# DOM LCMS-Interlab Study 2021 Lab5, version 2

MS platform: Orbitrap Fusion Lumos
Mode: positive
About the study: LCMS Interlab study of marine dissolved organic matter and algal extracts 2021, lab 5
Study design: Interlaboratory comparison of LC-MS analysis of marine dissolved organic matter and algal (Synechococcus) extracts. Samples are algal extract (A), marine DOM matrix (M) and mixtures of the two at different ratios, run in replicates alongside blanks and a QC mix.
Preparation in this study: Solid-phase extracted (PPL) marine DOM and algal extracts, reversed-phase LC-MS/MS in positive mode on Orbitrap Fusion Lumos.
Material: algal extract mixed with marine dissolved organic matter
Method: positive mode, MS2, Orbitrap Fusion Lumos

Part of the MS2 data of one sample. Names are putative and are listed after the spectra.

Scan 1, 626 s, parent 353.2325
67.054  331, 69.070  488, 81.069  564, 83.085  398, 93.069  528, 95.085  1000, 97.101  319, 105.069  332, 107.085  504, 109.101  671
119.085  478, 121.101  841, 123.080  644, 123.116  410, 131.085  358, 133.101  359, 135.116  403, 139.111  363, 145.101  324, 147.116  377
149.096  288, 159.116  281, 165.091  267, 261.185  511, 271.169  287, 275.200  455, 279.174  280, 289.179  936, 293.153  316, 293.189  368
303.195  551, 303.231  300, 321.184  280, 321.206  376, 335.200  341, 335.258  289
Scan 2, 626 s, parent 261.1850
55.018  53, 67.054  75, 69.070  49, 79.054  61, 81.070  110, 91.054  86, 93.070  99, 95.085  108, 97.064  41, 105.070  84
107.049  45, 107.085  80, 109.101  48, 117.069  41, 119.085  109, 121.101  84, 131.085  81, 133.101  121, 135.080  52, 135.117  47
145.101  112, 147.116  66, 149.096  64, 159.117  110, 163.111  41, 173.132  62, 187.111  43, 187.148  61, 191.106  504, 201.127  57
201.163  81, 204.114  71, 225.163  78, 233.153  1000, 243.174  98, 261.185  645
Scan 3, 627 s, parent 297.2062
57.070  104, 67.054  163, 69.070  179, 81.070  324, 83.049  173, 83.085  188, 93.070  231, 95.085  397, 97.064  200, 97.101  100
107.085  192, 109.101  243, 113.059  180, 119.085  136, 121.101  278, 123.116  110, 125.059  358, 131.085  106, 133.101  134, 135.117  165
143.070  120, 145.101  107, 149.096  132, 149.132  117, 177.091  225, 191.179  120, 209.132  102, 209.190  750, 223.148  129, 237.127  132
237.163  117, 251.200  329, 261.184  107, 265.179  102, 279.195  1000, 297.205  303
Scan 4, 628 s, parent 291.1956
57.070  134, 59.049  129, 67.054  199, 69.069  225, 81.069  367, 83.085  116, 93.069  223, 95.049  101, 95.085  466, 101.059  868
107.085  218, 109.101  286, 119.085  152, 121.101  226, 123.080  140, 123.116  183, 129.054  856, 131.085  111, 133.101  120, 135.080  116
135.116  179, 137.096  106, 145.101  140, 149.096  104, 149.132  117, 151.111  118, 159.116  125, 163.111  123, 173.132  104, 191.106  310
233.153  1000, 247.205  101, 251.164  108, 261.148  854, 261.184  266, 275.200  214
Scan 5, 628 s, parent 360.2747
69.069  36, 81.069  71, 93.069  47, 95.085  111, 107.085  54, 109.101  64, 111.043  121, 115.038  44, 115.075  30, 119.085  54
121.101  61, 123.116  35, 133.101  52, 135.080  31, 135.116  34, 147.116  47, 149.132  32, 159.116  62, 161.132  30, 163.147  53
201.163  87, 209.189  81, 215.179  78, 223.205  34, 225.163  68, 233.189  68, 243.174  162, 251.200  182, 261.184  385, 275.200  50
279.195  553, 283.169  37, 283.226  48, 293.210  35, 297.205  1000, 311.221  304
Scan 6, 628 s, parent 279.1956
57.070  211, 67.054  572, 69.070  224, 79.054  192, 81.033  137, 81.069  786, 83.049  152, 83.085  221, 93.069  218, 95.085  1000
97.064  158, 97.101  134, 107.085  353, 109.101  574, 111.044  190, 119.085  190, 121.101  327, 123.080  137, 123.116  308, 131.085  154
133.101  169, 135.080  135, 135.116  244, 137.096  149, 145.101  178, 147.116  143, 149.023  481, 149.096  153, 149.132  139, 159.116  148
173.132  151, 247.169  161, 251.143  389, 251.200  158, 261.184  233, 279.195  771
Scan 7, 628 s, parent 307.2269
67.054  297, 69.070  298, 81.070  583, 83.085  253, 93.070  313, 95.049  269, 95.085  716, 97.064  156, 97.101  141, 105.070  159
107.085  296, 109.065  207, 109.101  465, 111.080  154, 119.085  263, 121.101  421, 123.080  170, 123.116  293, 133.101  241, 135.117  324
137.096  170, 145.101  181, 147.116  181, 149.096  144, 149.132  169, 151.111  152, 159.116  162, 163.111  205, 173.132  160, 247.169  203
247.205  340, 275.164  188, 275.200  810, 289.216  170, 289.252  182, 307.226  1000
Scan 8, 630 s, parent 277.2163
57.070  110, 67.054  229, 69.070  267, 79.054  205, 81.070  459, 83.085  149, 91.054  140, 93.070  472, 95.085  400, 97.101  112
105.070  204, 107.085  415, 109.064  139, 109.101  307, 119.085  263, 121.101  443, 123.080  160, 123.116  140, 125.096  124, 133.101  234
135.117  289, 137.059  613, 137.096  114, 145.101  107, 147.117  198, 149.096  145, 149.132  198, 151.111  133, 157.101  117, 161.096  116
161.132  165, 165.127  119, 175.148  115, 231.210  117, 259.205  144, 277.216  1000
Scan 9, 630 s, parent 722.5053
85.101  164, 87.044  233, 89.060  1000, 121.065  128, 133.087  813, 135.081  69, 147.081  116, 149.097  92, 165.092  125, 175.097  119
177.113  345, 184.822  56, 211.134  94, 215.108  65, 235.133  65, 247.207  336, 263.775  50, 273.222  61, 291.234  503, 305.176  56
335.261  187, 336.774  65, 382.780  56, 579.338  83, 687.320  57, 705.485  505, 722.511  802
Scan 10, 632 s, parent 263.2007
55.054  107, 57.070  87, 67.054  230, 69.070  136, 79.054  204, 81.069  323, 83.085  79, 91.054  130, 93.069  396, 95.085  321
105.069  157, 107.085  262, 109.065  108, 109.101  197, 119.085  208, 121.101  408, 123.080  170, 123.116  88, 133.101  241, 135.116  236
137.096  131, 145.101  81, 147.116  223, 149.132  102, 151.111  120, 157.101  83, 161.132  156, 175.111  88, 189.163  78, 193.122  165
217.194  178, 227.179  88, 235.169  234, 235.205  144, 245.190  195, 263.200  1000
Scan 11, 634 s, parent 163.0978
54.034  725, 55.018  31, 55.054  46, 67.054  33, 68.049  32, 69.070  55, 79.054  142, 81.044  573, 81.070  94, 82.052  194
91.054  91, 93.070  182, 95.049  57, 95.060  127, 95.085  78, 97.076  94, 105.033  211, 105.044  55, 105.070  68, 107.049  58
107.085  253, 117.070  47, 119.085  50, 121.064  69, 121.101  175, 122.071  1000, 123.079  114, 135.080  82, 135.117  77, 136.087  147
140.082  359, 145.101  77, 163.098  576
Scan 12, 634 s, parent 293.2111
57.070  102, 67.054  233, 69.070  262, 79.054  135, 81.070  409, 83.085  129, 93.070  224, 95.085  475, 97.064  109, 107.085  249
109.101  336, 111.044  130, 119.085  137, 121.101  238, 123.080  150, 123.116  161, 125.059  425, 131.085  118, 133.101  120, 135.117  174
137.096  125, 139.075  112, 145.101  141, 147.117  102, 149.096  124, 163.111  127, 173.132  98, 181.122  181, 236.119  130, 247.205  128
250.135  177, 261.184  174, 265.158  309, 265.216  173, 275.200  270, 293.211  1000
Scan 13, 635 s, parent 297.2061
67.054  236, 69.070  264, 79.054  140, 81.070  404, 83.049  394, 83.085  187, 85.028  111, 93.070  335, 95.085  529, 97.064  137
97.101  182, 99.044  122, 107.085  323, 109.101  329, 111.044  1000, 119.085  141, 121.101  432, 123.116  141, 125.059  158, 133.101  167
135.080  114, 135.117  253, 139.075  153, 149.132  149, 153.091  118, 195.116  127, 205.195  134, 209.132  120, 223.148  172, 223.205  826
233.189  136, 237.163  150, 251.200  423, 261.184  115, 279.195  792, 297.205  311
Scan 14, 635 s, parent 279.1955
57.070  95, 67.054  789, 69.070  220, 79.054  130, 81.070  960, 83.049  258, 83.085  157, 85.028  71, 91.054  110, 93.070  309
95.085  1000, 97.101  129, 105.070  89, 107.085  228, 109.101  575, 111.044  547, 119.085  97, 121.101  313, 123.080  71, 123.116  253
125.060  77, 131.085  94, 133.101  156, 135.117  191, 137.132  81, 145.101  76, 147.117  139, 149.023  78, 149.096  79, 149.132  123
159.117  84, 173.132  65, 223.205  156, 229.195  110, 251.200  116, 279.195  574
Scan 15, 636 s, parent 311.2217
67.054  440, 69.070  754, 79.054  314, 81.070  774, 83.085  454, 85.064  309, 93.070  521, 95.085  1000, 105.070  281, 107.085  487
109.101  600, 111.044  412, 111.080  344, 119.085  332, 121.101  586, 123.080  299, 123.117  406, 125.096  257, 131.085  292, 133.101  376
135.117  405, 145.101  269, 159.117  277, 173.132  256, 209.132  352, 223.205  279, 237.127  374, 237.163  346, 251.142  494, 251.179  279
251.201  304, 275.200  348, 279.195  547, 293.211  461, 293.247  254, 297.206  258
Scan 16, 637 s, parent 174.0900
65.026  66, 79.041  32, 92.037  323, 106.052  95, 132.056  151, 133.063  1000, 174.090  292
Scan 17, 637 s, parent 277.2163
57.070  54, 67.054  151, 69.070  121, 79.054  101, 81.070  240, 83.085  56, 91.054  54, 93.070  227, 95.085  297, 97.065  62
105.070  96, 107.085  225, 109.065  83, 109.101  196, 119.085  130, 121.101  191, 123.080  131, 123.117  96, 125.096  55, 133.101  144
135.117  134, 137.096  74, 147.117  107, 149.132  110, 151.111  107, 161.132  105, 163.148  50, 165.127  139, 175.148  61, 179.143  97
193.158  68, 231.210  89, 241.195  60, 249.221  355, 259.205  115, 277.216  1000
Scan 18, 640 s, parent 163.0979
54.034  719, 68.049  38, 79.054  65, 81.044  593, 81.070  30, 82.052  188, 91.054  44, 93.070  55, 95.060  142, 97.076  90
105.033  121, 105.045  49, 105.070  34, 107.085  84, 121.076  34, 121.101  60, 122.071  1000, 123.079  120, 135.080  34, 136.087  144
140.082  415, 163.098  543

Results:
1 (353.2325): Ion formula C20H33O5+; adduct and structure open.
Peak assignments: 321.206: C19H29O4+ loss of CH4O; 303.195: C19H27O3+ loss of CH6O2; 289.179: C18H25O3+ loss of C2H8O2; 275.200: C18H27O2+ loss of C2H6O3; 271.169: C18H23O2+ loss of C2H10O3; 261.185: C17H25O2+ loss of C3H8O3; 165.091: C10H13O2+; 159.116: C12H15+; 149.096: C10H13O+; 147.116: C11H15+; 145.101: C11H13+; 139.111: C9H15O+; 135.116: C10H15+; 133.101: C10H13+; 131.085: C10H11+; 123.116: C9H15+; 123.080: C8H11O+; 121.101: C9H13+; 119.085: C9H11+; 109.101: C8H13+; 107.085: C8H11+; 105.069: C8H9+; 97.101: C7H13+; 95.085: C7H11+; 93.069: C7H9+; 83.085: C6H11+; 81.069: C6H9+; 69.070: C5H9+; 67.054: C5H7+
2 (261.1850): Ion formula C17H25O2+; adduct and structure open.
Peak assignments: 261.185: C17H25O2+ precursor; 243.174: C17H23O+ loss of H2O; 233.153: C15H21O2+ loss of C2H4; 225.163: C17H21+ loss of 2 H2O; 201.163: C15H21+ loss of C2H4O2; 201.127: C14H17O+ loss of C3H8O; 191.106: C12H15O2+ loss of C5H10; 187.148: C14H19+ loss of C3H6O2; 187.111: C13H15O+ loss of C4H10O; 173.132: C13H17+ loss of C4H8O2; 163.111: C11H15O+ loss of C6H10O; 159.117: C12H15+; 149.096: C10H13O+; 147.116: C11H15+; 145.101: C11H13+; 135.117: C10H15+; 135.080: C9H11O+; 133.101: C10H13+; 131.085: C10H11+; 121.101: C9H13+; 119.085: C9H11+; 117.069: C9H9+; 109.101: C8H13+; 107.085: C8H11+; 107.049: C7H7O+; 105.070: C8H9+; 97.064: C6H9O+; 95.085: C7H11+; 93.070: C7H9+; 91.054: C7H7+; 81.070: C6H9+; 79.054: C6H7+; 69.070: C5H9+; 67.054: C5H7+; 55.018: C3H3O+
3 (297.2062): Ion formula C17H29O4+; adduct and structure open.
Peak assignments: 297.205: C17H29O4+ precursor; 279.195: C17H27O3+ loss of H2O; 265.179: C16H25O3+ loss of CH4O; 261.184: C17H25O2+ loss of 2 H2O; 251.200: C16H27O2+ loss of CH2O2; 209.190: C14H25O+ loss of C3H4O3; 209.132: C16H17+ loss of CH12O4; 191.179: C14H23+; 149.132: C11H17+; 149.096: C10H13O+; 145.101: C11H13+; 143.070: C7H11O3+; 135.117: C10H15+; 133.101: C10H13+; 131.085: C10H11+; 125.059: C7H9O2+; 123.116: C9H15+; 121.101: C9H13+; 119.085: C9H11+; 113.059: C6H9O2+; 109.101: C8H13+; 107.085: C8H11+; 97.101: C7H13+; 97.064: C6H9O+; 95.085: C7H11+; 93.070: C7H9+; 83.085: C6H11+; 83.049: C5H7O+; 81.070: C6H9+; 69.070: C5H9+; 67.054: C5H7+; 57.070: C4H9+
4 (291.1956): Ion formula C18H27O3+; adduct and structure open.
Peak assignments: 261.184: C17H25O2+ loss of CH2O; 261.148: C16H21O3+ loss of C2H6; 251.164: C15H23O3+ loss of C3H4; 247.205: C17H27O+ loss of CO2; 233.153: C15H21O2+ loss of C3H6O; 191.106: C12H15O2+; 173.132: C13H17+; 163.111: C11H15O+; 159.116: C12H15+; 151.111: C10H15O+; 149.132: C11H17+; 149.096: C10H13O+; 145.101: C11H13+; 137.096: C9H13O+; 135.116: C10H15+; 135.080: C9H11O+; 133.101: C10H13+; 131.085: C10H11+; 129.054: C6H9O3+; 123.116: C9H15+; 123.080: C8H11O+; 121.101: C9H13+; 119.085: C9H11+; 109.101: C8H13+; 107.085: C8H11+; 101.059: C5H9O2+; 95.085: C7H11+; 95.049: C6H7O+; 93.069: C7H9+; 83.085: C6H11+; 81.069: C6H9+; 69.069: C5H9+; 67.054: C5H7+; 59.049: C3H7O+; 57.070: C4H9+
5 (360.2747): Ion C19H38NO5+, likely [M+NH4]+ of C19H34O5; structure open.
Peak assignments: 311.221: C18H31O4+ loss of CH7NO; 297.205: C17H29O4+ loss of C2H9NO; 283.226: C17H31O3+ loss of C2H7NO2; 279.195: C17H27O3+ loss of C2H11NO2; 275.200: C18H27O2+ loss of CH11NO3; 261.184: C17H25O2+ loss of C2H13NO3; 251.200: C16H27O2+; 243.174: C17H23O+; 233.189: C16H25O+; 215.179: C16H23+; 209.189: C14H25O+; 163.147: C12H19+; 159.116: C12H15+; 147.116: C11H15+; 133.101: C10H13+; 121.101: C9H13+; 119.085: C9H11+; 115.038: C5H7O3+; 111.043: C6H7O2+; 109.101: C8H13+; 107.085: C8H11+; 95.085: C7H11+; 93.069: C7H9+; 81.069: C6H9+
6 (279.1956): Ion formula C17H27O3+; adduct and structure open.
Peak assignments: 279.195: C17H27O3+ precursor; 261.184: C17H25O2+ loss of H2O; 251.200: C16H27O2+ loss of CO; 247.169: C16H23O2+ loss of CH4O; 173.132: C13H17+; 159.116: C12H15+; 149.132: C11H17+; 149.096: C10H13O+; 147.116: C11H15+; 145.101: C11H13+; 137.096: C9H13O+; 135.116: C10H15+; 135.080: C9H11O+; 133.101: C10H13+; 131.085: C10H11+; 123.116: C9H15+; 123.080: C8H11O+; 121.101: C9H13+; 119.085: C9H11+; 111.044: C6H7O2+; 109.101: C8H13+; 107.085: C8H11+; 97.101: C7H13+; 97.064: C6H9O+; 95.085: C7H11+; 93.069: C7H9+; 83.085: C6H11+; 83.049: C5H7O+; 81.069: C6H9+; 81.033: C5H5O+; 79.054: C6H7+; 69.070: C5H9+; 67.054: C5H7+; 57.070: C4H9+
7 (307.2269): Ion formula C19H31O3+; adduct and structure open.
Peak assignments: 307.226: C19H31O3+ precursor; 289.216: C19H29O2+ loss of H2O; 275.200: C18H27O2+ loss of CH4O; 247.205: C17H27O+ loss of C2H4O2; 247.169: C16H23O2+ loss of C3H8O; 173.132: C13H17+; 163.111: C11H15O+; 159.116: C12H15+; 151.111: C10H15O+; 149.132: C11H17+; 149.096: C10H13O+; 147.116: C11H15+; 145.101: C11H13+; 137.096: C9H13O+; 135.117: C10H15+; 133.101: C10H13+; 123.116: C9H15+; 123.080: C8H11O+; 121.101: C9H13+; 119.085: C9H11+; 111.080: C7H11O+; 109.101: C8H13+; 109.065: C7H9O+; 107.085: C8H11+; 105.070: C8H9+; 97.101: C7H13+; 97.064: C6H9O+; 95.085: C7H11+; 95.049: C6H7O+; 93.070: C7H9+; 83.085: C6H11+; 81.070: C6H9+; 69.070: C5H9+; 67.054: C5H7+
8 (277.2163): Ion formula C18H29O2+; adduct and structure open. Class: Fatty Acyls.
Peak assignments: 277.216: C18H29O2+ precursor; 259.205: C18H27O+ loss of H2O; 231.210: C17H27+ loss of CH2O2; 175.148: C13H19+; 165.127: C11H17O+; 161.132: C12H17+; 161.096: C11H13O+; 151.111: C10H15O+; 149.132: C11H17+; 149.096: C10H13O+; 147.117: C11H15+; 145.101: C11H13+; 137.096: C9H13O+; 137.059: C8H9O2+; 135.117: C10H15+; 133.101: C10H13+; 125.096: C8H13O+; 123.116: C9H15+; 123.080: C8H11O+; 121.101: C9H13+; 119.085: C9H11+; 109.101: C8H13+; 109.064: C7H9O+; 107.085: C8H11+; 105.070: C8H9+; 97.101: C7H13+; 95.085: C7H11+; 93.070: C7H9+; 91.054: C7H7+; 83.085: C6H11+; 81.070: C6H9+; 79.054: C6H7+; 69.070: C5H9+; 67.054: C5H7+; 57.070: C4H9+
9 (722.5053): Unassigned.
10 (263.2007): Ion formula C17H27O2+; adduct and structure open.
Peak assignments: 263.200: C17H27O2+ precursor; 245.190: C17H25O+ loss of H2O; 235.205: C16H27O+ loss of CO; 235.169: C15H23O2+ loss of C2H4; 227.179: C17H23+ loss of 2 H2O; 217.194: C16H25+ loss of CH2O2; 193.122: C12H17O2+ loss of C5H10; 189.163: C14H21+ loss of C3H6O2; 175.111: C12H15O+ loss of C5H12O; 161.132: C12H17+; 151.111: C10H15O+; 149.132: C11H17+; 147.116: C11H15+; 145.101: C11H13+; 137.096: C9H13O+; 135.116: C10H15+; 133.101: C10H13+; 123.116: C9H15+; 123.080: C8H11O+; 121.101: C9H13+; 119.085: C9H11+; 109.101: C8H13+; 109.065: C7H9O+; 107.085: C8H11+; 105.069: C8H9+; 95.085: C7H11+; 93.069: C7H9+; 91.054: C7H7+; 83.085: C6H11+; 81.069: C6H9+; 79.054: C6H7+; 69.070: C5H9+; 67.054: C5H7+; 57.070: C4H9+; 55.054: C4H7+
11 (163.0978): Ion formula C8H11N4+; adduct and structure open.
Peak assignments: 163.098: C8H11N4+ precursor; 136.087: C7H10N3+ loss of HCN; 123.079: C6H9N3+•; 122.071: C6H8N3+ loss of C2H3N; 105.044: C6H5N2+ loss of C2H6N2; 97.076: C5H9N2+ loss of C3H2N2; 95.060: C5H7N2+ loss of C3H4N2; 81.070: C6H9+ loss of C2H2N4; 81.044: C4H5N2+ loss of C4H6N2; 79.054: C6H7+ loss of C2H4N4; 69.070: C5H9+ loss of C3H2N4; 55.054: C4H7+; 54.034: C3H4N+
12 (293.2111): Ion formula C18H29O3+; adduct and structure open.
Peak assignments: 293.211: C18H29O3+ precursor; 275.200: C18H27O2+ loss of H2O; 265.216: C17H29O2+ loss of CO; 261.184: C17H25O2+ loss of CH4O; 247.205: C17H27O+ loss of CH2O2; 181.122: C11H17O2+; 173.132: C13H17+; 163.111: C11H15O+; 149.096: C10H13O+; 147.117: C11H15+; 145.101: C11H13+; 139.075: C8H11O2+; 137.096: C9H13O+; 135.117: C10H15+; 133.101: C10H13+; 131.085: C10H11+; 125.059: C7H9O2+; 123.116: C9H15+; 123.080: C8H11O+; 121.101: C9H13+; 119.085: C9H11+; 111.044: C6H7O2+; 109.101: C8H13+; 107.085: C8H11+; 97.064: C6H9O+; 95.085: C7H11+; 93.070: C7H9+; 83.085: C6H11+; 81.070: C6H9+; 79.054: C6H7+; 69.070: C5H9+; 67.054: C5H7+; 57.070: C4H9+
13 (297.2061): Ion formula C17H29O4+; adduct and structure open.
Peak assignments: 297.205: C17H29O4+ precursor; 279.195: C17H27O3+ loss of H2O; 261.184: C17H25O2+ loss of 2 H2O; 251.200: C16H27O2+ loss of CH2O2; 233.189: C16H25O+ loss of CH2O2 + H2O; 223.205: C15H27O+ loss of C2H2O3; 209.132: C16H17+ loss of CH12O4; 205.195: C15H25+ loss of C2H4O4; 195.116: C15H15+; 153.091: C9H13O2+; 149.132: C11H17+; 139.075: C8H11O2+; 135.117: C10H15+; 135.080: C9H11O+; 133.101: C10H13+; 125.059: C7H9O2+; 123.116: C9H15+; 121.101: C9H13+; 119.085: C9H11+; 111.044: C6H7O2+; 109.101: C8H13+; 107.085: C8H11+; 99.044: C5H7O2+; 97.101: C7H13+; 97.064: C6H9O+; 95.085: C7H11+; 93.070: C7H9+; 85.028: C4H5O2+; 83.085: C6H11+; 83.049: C5H7O+; 81.070: C6H9+; 79.054: C6H7+; 69.070: C5H9+; 67.054: C5H7+
14 (279.1955): Ion formula C17H27O3+; adduct and structure open. Possibly an in-source product of 13.
Peak assignments: 279.195: C17H27O3+ precursor; 251.200: C16H27O2+ loss of CO; 223.205: C15H27O+ loss of C2O2; 173.132: C13H17+; 159.117: C12H15+; 149.132: C11H17+; 149.096: C10H13O+; 147.117: C11H15+; 145.101: C11H13+; 137.132: C10H17+; 135.117: C10H15+; 133.101: C10H13+; 131.085: C10H11+; 125.060: C7H9O2+; 123.116: C9H15+; 123.080: C8H11O+; 121.101: C9H13+; 119.085: C9H11+; 111.044: C6H7O2+; 109.101: C8H13+; 107.085: C8H11+; 105.070: C8H9+; 97.101: C7H13+; 95.085: C7H11+; 93.070: C7H9+; 91.054: C7H7+; 85.028: C4H5O2+; 83.085: C6H11+; 83.049: C5H7O+; 81.070: C6H9+; 79.054: C6H7+; 69.070: C5H9+; 67.054: C5H7+; 57.070: C4H9+
15 (311.2217): Ion formula C18H31O4+; adduct and structure open.
Peak assignments: 297.206: C17H29O4+ loss of CH2; 293.211: C18H29O3+ loss of H2O; 279.195: C17H27O3+ loss of CH4O; 275.200: C18H27O2+ loss of 2 H2O; 251.201: C16H27O2+ loss of C2H4O2; 223.205: C15H27O+ loss of C3H4O3; 209.132: C16H17+; 159.117: C12H15+; 145.101: C11H13+; 135.117: C10H15+; 133.101: C10H13+; 131.085: C10H11+; 125.096: C8H13O+; 123.117: C9H15+; 123.080: C8H11O+; 121.101: C9H13+; 119.085: C9H11+; 111.080: C7H11O+; 111.044: C6H7O2+; 109.101: C8H13+; 107.085: C8H11+; 105.070: C8H9+; 95.085: C7H11+; 93.070: C7H9+; 85.064: C5H9O+; 83.085: C6H11+; 81.070: C6H9+; 79.054: C6H7+; 69.070: C5H9+; 67.054: C5H7+
16 (174.0900): No confident match or formula.
17 (277.2163): Ion formula C18H29O2+; adduct and structure open.
Peak assignments: 277.216: C18H29O2+ precursor; 259.205: C18H27O+ loss of H2O; 249.221: C17H29O+ loss of CO; 241.195: C18H25+ loss of 2 H2O; 231.210: C17H27+ loss of CH2O2; 193.158: C13H21O+ loss of C5H8O; 179.143: C12H19O+ loss of C6H10O; 175.148: C13H19+; 165.127: C11H17O+; 163.148: C12H19+; 161.132: C12H17+; 151.111: C10H15O+; 149.132: C11H17+; 147.117: C11H15+; 137.096: C9H13O+; 135.117: C10H15+; 133.101: C10H13+; 125.096: C8H13O+; 123.117: C9H15+; 123.080: C8H11O+; 121.101: C9H13+; 119.085: C9H11+; 109.101: C8H13+; 109.065: C7H9O+; 107.085: C8H11+; 105.070: C8H9+; 97.065: C6H9O+; 95.085: C7H11+; 93.070: C7H9+; 91.054: C7H7+; 83.085: C6H11+; 81.070: C6H9+; 79.054: C6H7+; 69.070: C5H9+; 67.054: C5H7+; 57.070: C4H9+
18 (163.0979): Ion formula C8H11N4+; adduct and structure open.
Peak assignments: 163.098: C8H11N4+ precursor; 136.087: C7H10N3+ loss of HCN; 123.079: C6H9N3+•; 122.071: C6H8N3+ loss of C2H3N; 105.045: C6H5N2+ loss of C2H6N2; 97.076: C5H9N2+ loss of C3H2N2; 95.060: C5H7N2+ loss of C3H4N2; 81.044: C4H5N2+ loss of C4H6N2; 79.054: C6H7+ loss of C2H4N4; 54.034: C3H4N+
